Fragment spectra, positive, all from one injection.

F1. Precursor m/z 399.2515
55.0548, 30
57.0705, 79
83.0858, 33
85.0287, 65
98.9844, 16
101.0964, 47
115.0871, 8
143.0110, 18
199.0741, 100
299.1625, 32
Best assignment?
[M+H]+ of C18H39O7P: Tri(butoxyethyl)phosphate, CCCCOCCOP(=O)(OCCOCCCC)OCCOCCCC. Class: Organic phosphoric acids and derivatives. (p = 0.93). It comes off at 316 s.
Assigned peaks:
  299.1625 = C12H28O6P+ (*OP(=O)(OCCOCCCC)OCCOCCCC)
  199.0741 = C6H16O5P+
  143.0110 = C2H8O5P+
  101.0964 = C6H13O+ (*CCOCCCC)
  98.9844 = H4O4P+
  85.0287 = C4H5O2+
  83.0858 = C6H11+
  57.0705 = C4H9+ (*CCCC)
  55.0548 = C4H7+
Structure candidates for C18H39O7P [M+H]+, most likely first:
  0.93 Tri(butoxyethyl)phosphate, CCCCOCCOP(=O)(OCCOCCCC)OCCOCCCC
  0.07 something else

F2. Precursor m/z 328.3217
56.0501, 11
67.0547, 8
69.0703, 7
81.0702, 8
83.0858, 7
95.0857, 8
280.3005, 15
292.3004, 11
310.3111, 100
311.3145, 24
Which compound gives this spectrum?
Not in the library, but it fragments like SPB 17:1;O2 offset by +42.0470 = +C3H6. (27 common, 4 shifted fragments) Ion C20H42NO2+, neutral C20H41NO2. Suggests C3H6 more (longer chain). The link is tentative. It comes off at 317 s.
Assigned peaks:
  310.3111 = C20H40NO+ (H2O lost)
  292.3004 = C20H38N+ (2 H2O lost)
  280.3005 = C19H38N+ (CH4O2 lost)
  95.0857 = C7H11+
  83.0858 = C6H11+
  81.0702 = C6H9+
  69.0703 = C5H9+
  67.0547 = C5H7+
  56.0501 = C3H6N+

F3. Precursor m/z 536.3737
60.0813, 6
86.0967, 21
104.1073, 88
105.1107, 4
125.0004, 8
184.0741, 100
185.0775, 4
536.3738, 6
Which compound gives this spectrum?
lysophosphatidylcholine; LPC 19:1; C27H54NO7P; [M+H]+. Double-bond position and branching are not determined. It comes off at 318 s.
Assigned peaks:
  536.3738 = C27H55NO7P+ (precursor)
  184.0741 = C5H15NO4P+
  125.0004 = C2H6O4P+
  104.1073 = C5H14NO+
  86.0967 = C5H12N+
  60.0813 = C3H10N+

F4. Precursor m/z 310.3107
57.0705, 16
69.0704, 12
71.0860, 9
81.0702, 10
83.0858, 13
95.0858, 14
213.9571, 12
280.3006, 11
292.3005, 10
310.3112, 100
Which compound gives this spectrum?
The ion is C20H40NO+. (p = 1.00). It comes off at 319 s.
Assigned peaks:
  310.3112 = C20H40NO+ (precursor)
  292.3005 = C20H38N+ (H2O lost)
  280.3006 = C19H38N+ (CH2O lost)
  95.0858 = C7H11+
  83.0858 = C6H11+
  81.0702 = C6H9+
  71.0860 = C5H11+
  69.0704 = C5H9+
  57.0705 = C4H9+

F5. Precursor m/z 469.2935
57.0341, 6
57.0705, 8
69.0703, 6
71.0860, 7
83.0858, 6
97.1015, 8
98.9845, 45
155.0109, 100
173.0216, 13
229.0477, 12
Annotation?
[M+H]+ of LPG O-16:1, C22H45O8P. (p = 0.92). It comes off at 319 s.
Assigned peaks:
  229.0477 = C6H14O7P+
  173.0216 = C3H10O6P+
  155.0109 = C3H8O5P+
  98.9845 = H4O4P+
  97.1015 = C7H13+
  83.0858 = C6H11+
  71.0860 = C5H11+
  69.0703 = C5H9+
  57.0705 = C4H9+
  57.0341 = C3H5O+

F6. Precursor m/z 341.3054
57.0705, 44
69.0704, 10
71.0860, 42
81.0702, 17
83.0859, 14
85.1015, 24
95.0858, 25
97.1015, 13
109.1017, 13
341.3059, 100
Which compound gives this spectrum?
The ion is C21H41O3+. Class: Glycerolipids. Possibly formed in the source. (p = 1.00). It comes off at 319 s.
Assigned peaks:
  341.3059 = C21H41O3+ (precursor)
  109.1017 = C8H13+
  97.1015 = C7H13+
  95.0858 = C7H11+
  85.1015 = C6H13+
  83.0859 = C6H11+
  81.0702 = C6H9+
  71.0860 = C5H11+
  69.0704 = C5H9+
  57.0705 = C4H9+

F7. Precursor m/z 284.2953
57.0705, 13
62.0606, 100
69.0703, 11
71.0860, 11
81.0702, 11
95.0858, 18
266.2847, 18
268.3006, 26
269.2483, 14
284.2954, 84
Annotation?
The ion is C18H38NO+. (p = 0.99). It comes off at 320 s.
Assigned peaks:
  284.2954 = C18H38NO+ (precursor)
  266.2847 = C18H36N+ (H2O lost)
  95.0858 = C7H11+
  81.0702 = C6H9+
  71.0860 = C5H11+
  69.0703 = C5H9+
  62.0606 = C2H8NO+
  57.0705 = C4H9+
Structure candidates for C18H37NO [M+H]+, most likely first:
  0.18 2-(hexadec-1-enylamino)ethanol, CCCCCCCCCCCCCCC=CNCCO
  0.07 2-aminooctadec-3-en-1-ol, CCCCCCCCCCCCCCC=CC(N)CO
  0.75 something else

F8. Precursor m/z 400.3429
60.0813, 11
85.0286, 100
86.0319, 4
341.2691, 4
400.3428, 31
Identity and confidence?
The ion is C23H46NO4+. Class: Fatty Acyls. (p = 1.00). It comes off at 321 s.
Assigned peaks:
  400.3428 = C23H46NO4+ (precursor)
  341.2691 = C20H37O4+ (C3H9N lost)
  85.0286 = C4H5O2+
  60.0813 = C3H10N+

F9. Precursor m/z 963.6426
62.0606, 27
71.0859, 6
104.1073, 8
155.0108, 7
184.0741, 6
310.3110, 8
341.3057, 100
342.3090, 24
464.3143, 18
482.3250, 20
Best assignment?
The ion is C46H97N2O14P2+. (p = 0.96). It comes off at 321 s.
Assigned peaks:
  482.3250 = C23H49NO7P+
  464.3143 = C23H47NO6P+
  341.3057 = C21H41O3+
  310.3110 = C20H40NO+
  184.0741 = C5H15NO4P+
  155.0108 = C3H8O5P+
  104.1073 = C5H14NO+
  71.0859 = C5H11+
  62.0606 = C2H8NO+

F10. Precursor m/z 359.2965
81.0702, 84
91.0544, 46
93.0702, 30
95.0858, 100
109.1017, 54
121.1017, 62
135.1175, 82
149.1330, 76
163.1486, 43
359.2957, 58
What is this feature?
Neutral formula C24H40O3 ([M+H-H2O]+); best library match Lithocholic acid, SMILES CC(CCC(=O)O)C1CCC2C3CCC4CC(O)CCC4(C)C3CCC12C. A positional isomer or stereoisomer could give the same spectrum. It comes off at 322 s.
Assigned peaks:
  359.2957 = C24H39O2+ (precursor)
  163.1486 = C12H19+
  149.1330 = C11H17+
  135.1175 = C10H15+
  121.1017 = C9H13+
  109.1017 = C8H13+
  95.0858 = C7H11+
  93.0702 = C7H9+
  81.0702 = C6H9+

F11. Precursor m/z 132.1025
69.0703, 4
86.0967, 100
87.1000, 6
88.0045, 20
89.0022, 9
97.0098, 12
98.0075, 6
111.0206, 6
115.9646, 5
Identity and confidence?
Ion C6H14NO2+, likely [M+H]+ of C6H13NO2; structure open. Class: Carboxylic acids and derivatives. (p = 0.99). It comes off at 322 s.
Assigned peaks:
  86.0967 = C5H12N+ (CH2O2 lost)
  69.0703 = C5H9+ (CH5NO2 lost)
Structure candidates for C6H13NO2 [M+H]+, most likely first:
  0.13 Leucine, CC(C)CC(N)C(=O)O
  0.06 Isoleucine, CCC(C)C(N)C(=O)O
  0.04 Norleucine, CCCCC(N)C(=O)O
  0.77 something else

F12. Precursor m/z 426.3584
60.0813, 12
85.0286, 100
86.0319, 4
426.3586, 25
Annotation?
The ion is C25H48NO4+. Class: Fatty Acyls. (p = 1.00). It comes off at 324 s.
Assigned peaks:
  426.3586 = C25H48NO4+ (precursor)
  85.0286 = C4H5O2+
  60.0813 = C3H10N+

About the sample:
Organism or sample type: Mus musculus
Instrument: Q-Exactive
Material: feces
Genotype: Apoe knockout
Study: ApoEKO IHC mousegut
